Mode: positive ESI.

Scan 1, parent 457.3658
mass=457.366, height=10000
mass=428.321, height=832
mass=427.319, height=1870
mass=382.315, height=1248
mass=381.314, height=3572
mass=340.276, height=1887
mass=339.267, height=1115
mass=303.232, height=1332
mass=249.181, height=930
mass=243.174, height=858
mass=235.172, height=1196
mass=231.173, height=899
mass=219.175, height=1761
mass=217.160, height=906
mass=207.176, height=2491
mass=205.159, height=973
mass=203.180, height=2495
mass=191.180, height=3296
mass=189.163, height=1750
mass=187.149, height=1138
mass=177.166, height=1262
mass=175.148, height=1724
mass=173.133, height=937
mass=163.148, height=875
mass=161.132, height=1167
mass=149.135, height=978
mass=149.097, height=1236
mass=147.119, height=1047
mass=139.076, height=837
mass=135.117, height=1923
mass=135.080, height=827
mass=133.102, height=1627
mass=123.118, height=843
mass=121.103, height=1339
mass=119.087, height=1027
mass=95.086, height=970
Ion C30H49O3+, likely [M+H]+ of C30H48O3; structure open. Elutes at 394 s.
Assigned peaks: 95.086: C7H11+; 135.080: C9H11O+; 139.076: C8H11O2+; 149.097: C10H13O+; 161.132: C12H17+; 163.148: C12H19+; 173.133: C13H17+; 175.148: C13H19+; 189.163: C14H21+; 191.180: C14H23+; 203.180: C15H23+; 205.159: C14H21O+; 219.175: C15H23O+; 231.173: C16H23O+; 243.174: C17H23O+; 303.232: C20H31O2+; 339.267: C24H35O+; 340.276: C24H36O+•; 381.314: C27H41O+ loss of C3H8O2; 427.319: C28H43O3+ loss of C2H6; 457.366: C30H49O3+ (precursor)

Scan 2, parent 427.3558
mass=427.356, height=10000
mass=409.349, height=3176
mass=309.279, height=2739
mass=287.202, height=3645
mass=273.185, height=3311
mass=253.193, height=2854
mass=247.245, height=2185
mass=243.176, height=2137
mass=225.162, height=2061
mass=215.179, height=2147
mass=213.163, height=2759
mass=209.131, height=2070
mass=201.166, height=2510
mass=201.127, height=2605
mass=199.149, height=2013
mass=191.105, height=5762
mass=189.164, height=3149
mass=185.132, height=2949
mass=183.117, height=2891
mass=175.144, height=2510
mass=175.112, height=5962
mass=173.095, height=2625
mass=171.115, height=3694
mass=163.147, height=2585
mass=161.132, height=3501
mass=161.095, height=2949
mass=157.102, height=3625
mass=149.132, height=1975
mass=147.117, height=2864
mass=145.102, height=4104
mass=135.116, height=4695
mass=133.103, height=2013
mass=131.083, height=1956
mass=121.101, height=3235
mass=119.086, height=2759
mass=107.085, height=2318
The ion is C29H47O2+. Elutes at 397 s.
Assigned peaks: 107.085: C8H11+; 119.086: C9H11+; 149.132: C11H17+; 157.102: C12H13+; 161.095: C11H13O+; 161.132: C12H17+; 173.095: C12H13O+; 175.112: C12H15O+; 183.117: C14H15+; 185.132: C14H17+; 189.164: C14H21+; 201.127: C14H17O+; 213.163: C16H21+; 215.179: C16H23+; 273.185: C18H25O2+; 309.279: C20H37O2+; 427.356: C29H47O2+ (precursor)

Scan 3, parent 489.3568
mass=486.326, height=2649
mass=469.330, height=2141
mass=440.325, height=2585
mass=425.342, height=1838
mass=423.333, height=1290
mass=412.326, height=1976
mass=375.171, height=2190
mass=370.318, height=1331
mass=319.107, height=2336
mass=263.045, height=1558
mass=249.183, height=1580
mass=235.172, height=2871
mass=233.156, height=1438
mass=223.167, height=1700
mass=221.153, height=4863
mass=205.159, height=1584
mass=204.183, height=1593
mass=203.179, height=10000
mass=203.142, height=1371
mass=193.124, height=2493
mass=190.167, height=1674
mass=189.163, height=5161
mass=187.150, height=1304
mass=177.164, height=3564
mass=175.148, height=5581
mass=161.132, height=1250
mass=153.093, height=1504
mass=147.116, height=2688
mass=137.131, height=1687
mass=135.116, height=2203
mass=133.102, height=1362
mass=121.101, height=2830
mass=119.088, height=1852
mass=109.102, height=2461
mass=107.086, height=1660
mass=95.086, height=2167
Ion C30H49O5+, likely [M+H]+ of C30H48O5; structure open. Elutes at 413 s.
Assigned peaks: 95.086: C7H11+; 107.086: C8H11+; 109.102: C8H13+; 137.131: C10H17+; 161.132: C12H17+; 175.148: C13H19+; 177.164: C13H21+; 189.163: C14H21+; 203.142: C14H19O+; 203.179: C15H23+; 205.159: C14H21O+; 221.153: C14H21O2+; 249.183: C16H25O2+; 425.342: C29H45O2+ loss of CH2O2 + H2O

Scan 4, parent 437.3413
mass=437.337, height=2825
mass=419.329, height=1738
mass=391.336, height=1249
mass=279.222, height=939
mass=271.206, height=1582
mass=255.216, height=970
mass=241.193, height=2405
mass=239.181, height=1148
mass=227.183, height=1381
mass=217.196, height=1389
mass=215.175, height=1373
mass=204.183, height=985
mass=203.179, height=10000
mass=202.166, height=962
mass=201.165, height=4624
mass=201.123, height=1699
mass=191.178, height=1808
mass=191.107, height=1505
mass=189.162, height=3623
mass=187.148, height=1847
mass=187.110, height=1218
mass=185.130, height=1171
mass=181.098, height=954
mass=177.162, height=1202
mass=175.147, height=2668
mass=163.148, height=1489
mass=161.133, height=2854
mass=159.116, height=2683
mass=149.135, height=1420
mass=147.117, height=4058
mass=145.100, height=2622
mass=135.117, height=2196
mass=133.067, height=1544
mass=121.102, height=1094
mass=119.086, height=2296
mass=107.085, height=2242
The ion is C30H45O2+. Elutes at 417 s.
Assigned peaks: 107.085: C8H11+; 119.086: C9H11+; 159.116: C12H15+; 161.133: C12H17+; 163.148: C12H19+; 175.147: C13H19+; 187.148: C14H19+; 191.107: C12H15O2+; 203.179: C15H23+; 217.196: C16H25+; 271.206: C19H27O+; 391.336: C29H43+ loss of CH2O2; 419.329: C30H43O+ loss of H2O; 437.337: C30H45O2+ (precursor)

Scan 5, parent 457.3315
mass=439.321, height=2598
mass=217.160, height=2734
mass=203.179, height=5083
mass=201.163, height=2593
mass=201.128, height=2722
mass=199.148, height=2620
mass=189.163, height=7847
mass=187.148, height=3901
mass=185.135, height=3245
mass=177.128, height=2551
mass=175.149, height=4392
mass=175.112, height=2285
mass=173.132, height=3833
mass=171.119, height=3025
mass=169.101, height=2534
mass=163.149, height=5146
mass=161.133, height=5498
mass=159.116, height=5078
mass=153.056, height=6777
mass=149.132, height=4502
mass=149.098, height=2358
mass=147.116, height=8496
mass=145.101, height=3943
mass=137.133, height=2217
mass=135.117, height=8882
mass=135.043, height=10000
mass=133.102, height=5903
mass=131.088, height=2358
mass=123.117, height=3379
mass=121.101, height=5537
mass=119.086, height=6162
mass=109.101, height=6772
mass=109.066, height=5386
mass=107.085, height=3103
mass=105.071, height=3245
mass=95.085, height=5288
Tentative composition C29H45O4+. Elutes at 426 s.
Assigned peaks: 95.085: C7H11+; 105.071: C8H9+; 107.085: C8H11+; 109.066: C7H9O+; 109.101: C8H13+; 123.117: C9H15+; 135.043: C8H7O2+; 137.133: C10H17+; 149.132: C11H17+; 159.116: C12H15+; 161.133: C12H17+; 163.149: C12H19+; 169.101: C13H13+; 173.132: C13H17+; 175.112: C12H15O+; 175.149: C13H19+; 177.128: C12H17O+; 187.148: C14H19+; 189.163: C14H21+; 199.148: C15H19+; 201.128: C14H17O+; 201.163: C15H21+; 203.179: C15H23+; 439.321: C29H43O3+ loss of H2O

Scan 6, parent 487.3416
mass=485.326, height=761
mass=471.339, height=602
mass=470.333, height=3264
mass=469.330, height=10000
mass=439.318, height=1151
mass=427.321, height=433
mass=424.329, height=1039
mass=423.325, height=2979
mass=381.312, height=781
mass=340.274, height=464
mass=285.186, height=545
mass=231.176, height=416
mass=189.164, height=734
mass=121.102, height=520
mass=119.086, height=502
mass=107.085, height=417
Ion C30H47O5+, likely [M+H]+ of C30H46O5; structure open. Elutes at 426 s.
Assigned peaks: 107.085: C8H11+; 189.164: C14H21+; 285.186: C19H25O2+; 423.325: C29H43O2+ loss of CH2O2 + H2O; 427.321: C28H43O3+ loss of C2H4O2; 439.318: C29H43O3+ loss of CH4O2; 469.330: C30H45O4+ loss of H2O

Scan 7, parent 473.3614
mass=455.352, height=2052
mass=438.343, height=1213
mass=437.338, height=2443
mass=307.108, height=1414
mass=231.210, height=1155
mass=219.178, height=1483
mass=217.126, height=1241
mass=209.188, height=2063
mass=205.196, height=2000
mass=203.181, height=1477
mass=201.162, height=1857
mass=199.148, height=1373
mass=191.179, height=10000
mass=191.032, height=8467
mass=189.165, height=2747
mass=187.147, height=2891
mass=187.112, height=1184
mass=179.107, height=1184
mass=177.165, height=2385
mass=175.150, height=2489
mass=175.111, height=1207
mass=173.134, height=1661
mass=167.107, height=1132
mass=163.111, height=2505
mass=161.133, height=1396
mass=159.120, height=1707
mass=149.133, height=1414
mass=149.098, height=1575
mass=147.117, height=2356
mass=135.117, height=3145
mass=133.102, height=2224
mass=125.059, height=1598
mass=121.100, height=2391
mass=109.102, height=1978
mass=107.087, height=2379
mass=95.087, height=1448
The ion is C30H49O4+. Elutes at 428 s.
Assigned peaks: 109.102: C8H13+; 125.059: C7H9O2+; 161.133: C12H17+; 163.111: C11H15O+; 167.107: C10H15O2+; 175.111: C12H15O+; 177.165: C13H21+; 179.107: C11H15O2+; 187.112: C13H15O+; 187.147: C14H19+; 189.165: C14H21+; 191.179: C14H23+; 199.148: C15H19+; 205.196: C15H25+; 231.210: C17H27+; 455.352: C30H47O3+ loss of H2O

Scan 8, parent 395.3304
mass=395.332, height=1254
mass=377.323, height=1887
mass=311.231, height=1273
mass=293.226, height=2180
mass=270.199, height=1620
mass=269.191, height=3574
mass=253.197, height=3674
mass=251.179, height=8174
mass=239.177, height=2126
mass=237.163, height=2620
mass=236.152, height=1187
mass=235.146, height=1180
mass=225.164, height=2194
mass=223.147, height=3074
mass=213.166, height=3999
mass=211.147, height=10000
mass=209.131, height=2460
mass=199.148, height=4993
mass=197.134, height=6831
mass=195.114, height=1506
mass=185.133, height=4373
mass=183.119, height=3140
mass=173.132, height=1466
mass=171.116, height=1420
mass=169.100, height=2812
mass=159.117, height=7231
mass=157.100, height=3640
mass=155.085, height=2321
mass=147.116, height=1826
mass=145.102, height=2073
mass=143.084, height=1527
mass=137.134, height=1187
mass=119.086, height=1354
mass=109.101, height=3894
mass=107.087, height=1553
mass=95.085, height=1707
The ion is C28H43O+. Class: Steroids and steroid derivatives. Elutes at 432 s.
Assigned peaks: 95.085: C7H11+; 109.101: C8H13+; 119.086: C9H11+; 155.085: C12H11+; 159.117: C12H15+; 173.132: C13H17+; 185.133: C14H17+; 199.148: C15H19+; 211.147: C16H19+; 223.147: C17H19+; 225.164: C17H21+; 237.163: C18H21+; 251.179: C19H23+; 293.226: C22H29+; 395.332: C28H43O+ (precursor)
Ranked candidates: Cerevisterol, CC(C)C(C)C=CC(C)C1CCC2C3=CC(O)C4(O)CC(O)CCC4(C)C3CCC21C as [M+H-2H2O]+ (0.16); ergosta-5,7,22,24(28)-tetraen-3beta-ol, C=C(C=CC(C)C1CCC2C3=CC=C4CC(O)CCC4(C)C3CCC21C)C(C)C as [M+H]+ (0.14); 2beta,3beta,12alpha-trihydroxyergosta-7,22-diene, CC(C)C(C)C=CC(C)C1CCC2C3=CCC4CC(O)C(O)CC4(C)C3CC(O)C21C as [M+H-2H2O]+ (0.06); not listed (0.64)

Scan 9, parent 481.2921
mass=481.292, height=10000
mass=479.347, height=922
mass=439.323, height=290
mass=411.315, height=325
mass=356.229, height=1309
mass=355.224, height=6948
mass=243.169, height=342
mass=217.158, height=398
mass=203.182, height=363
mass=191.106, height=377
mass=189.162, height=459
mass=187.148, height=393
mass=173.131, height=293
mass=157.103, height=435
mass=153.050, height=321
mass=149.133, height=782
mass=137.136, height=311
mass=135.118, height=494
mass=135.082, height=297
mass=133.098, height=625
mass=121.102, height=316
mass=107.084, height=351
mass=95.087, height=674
The ion is C28H42NaO5+. This ion alone may not settle the call. Elutes at 439 s.
Assigned peaks: 149.133: C11H17+; 187.148: C14H19+; 191.106: C12H15O2+; 217.158: C15H21O+; 355.224: C21H32NaO3+; 481.292: C28H42NaO5+ (precursor)

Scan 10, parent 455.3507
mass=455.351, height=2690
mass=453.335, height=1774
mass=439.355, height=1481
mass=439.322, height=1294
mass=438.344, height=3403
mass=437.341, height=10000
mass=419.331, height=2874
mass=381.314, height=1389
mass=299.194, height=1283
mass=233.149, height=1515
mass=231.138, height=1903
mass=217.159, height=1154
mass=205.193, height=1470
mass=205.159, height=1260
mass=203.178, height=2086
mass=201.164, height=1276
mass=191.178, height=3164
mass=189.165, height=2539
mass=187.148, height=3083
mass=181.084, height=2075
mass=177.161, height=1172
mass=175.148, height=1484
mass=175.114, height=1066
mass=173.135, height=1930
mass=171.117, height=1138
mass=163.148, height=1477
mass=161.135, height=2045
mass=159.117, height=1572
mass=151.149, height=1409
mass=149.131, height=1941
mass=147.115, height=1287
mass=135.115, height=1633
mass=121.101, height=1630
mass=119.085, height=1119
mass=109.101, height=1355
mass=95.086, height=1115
The ion is C30H47O3+. Elutes at 450 s.
Assigned peaks: 95.086: C7H11+; 109.101: C8H13+; 119.085: C9H11+; 149.131: C11H17+; 151.149: C11H19+; 159.117: C12H15+; 163.148: C12H19+; 171.117: C13H15+; 175.148: C13H19+; 187.148: C14H19+; 201.164: C15H21+; 205.159: C14H21O+; 217.159: C15H21O+; 231.138: C15H19O2+; 381.314: C27H41O+ loss of C3H6O2; 419.331: C30H43O+ loss of 2 H2O; 437.341: C30H45O2+ loss of H2O; 439.322: C29H43O3+ loss of CH4; 455.351: C30H47O3+ (precursor)
Ranked candidates for C30H46O3 [M+H]+: Abruslactone A, CC12CC(OC1=O)C1(C)CCC3(C)C(=CCC4C5(C)CCC(O)C(C)(C)C5CCC43C)C1C2 (0.20); 3-Hydroxy-11-ursen-28,13-olide, CC1CCC23CCC4(C)C5(C)CCC6C(C)(C)C(O)CCC6(C)C5C=CC4(OC2=O)C3C1C (0.05); not listed (0.75)

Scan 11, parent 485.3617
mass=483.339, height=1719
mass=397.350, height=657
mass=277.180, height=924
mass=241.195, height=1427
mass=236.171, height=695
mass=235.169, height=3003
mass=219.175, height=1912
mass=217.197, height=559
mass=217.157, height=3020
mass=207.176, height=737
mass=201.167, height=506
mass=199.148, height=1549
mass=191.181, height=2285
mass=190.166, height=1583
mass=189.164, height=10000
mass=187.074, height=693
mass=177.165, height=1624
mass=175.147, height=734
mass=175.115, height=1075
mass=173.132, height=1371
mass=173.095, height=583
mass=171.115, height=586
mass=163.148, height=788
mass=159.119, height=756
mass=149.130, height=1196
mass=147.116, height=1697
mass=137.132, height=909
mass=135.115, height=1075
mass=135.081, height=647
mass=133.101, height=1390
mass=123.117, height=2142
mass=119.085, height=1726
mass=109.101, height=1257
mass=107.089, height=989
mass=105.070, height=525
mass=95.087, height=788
The ion is C31H49O4+. Class: Prenol lipids. Elutes at 457 s.
Assigned peaks: 105.070: C8H9+; 109.101: C8H13+; 119.085: C9H11+; 123.117: C9H15+; 135.081: C9H11O+; 137.132: C10H17+; 163.148: C12H19+; 173.095: C12H13O+; 173.132: C13H17+; 189.164: C14H21+; 199.148: C15H19+; 219.175: C15H23O+; 235.169: C15H23O2+; 241.195: C18H25+; 277.180: C17H25O3+

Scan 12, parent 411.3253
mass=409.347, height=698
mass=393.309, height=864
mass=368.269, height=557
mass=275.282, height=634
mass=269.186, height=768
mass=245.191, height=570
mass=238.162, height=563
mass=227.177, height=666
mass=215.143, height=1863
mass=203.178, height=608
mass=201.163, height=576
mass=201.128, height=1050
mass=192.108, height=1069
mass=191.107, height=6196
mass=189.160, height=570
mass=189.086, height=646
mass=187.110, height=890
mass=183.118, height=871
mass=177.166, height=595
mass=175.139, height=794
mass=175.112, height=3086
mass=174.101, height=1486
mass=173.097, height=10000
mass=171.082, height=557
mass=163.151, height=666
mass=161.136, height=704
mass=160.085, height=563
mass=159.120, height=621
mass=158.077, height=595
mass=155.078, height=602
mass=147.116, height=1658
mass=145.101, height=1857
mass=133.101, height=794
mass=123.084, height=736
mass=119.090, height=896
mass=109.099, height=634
The ion is C28H43O2+. Elutes at 467 s.
Assigned peaks: 173.097: C12H13O+; 175.112: C12H15O+; 191.107: C12H15O2+; 201.128: C14H17O+; 201.163: C15H21+; 215.143: C15H19O+; 245.191: C17H25O+
Ranked candidates: Ergosterol peroxide, CC(C)C(C)C=CC(C)C1CCC2C1(C)CCC1C23C=CC2(CC(O)CCC12C)OO3 as [M+H-H2O]+ (0.30); (6alpha,22E)-6-Hydroxy-4,7,22-ergostatrien-3-one, CC(C)C(C)C=CC(C)C1CCC2C3=CC(O)C4=CC(=O)CCC4(C)C3CCC21C as [M+H]+ (0.08); CC(C)C(C)C=CC(C)C1CCC2C3=C(CCC21C)C1(C)CCC(O)CC1=CC3=O as [M+H]+ (0.04); not listed (0.58)

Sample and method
Organism or sample type: Atta texana
Mass spectrometer: maXis
Sample: material: fungus garden; setting: fungus garden layer D; method: C18 reversed phase LC, maXis Q-TOF, ESI positive; extract: dichloromethane-methanol (2:1)
Dataset: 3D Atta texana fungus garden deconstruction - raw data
Tags: Atta texana, Fungus-growing Atta texana
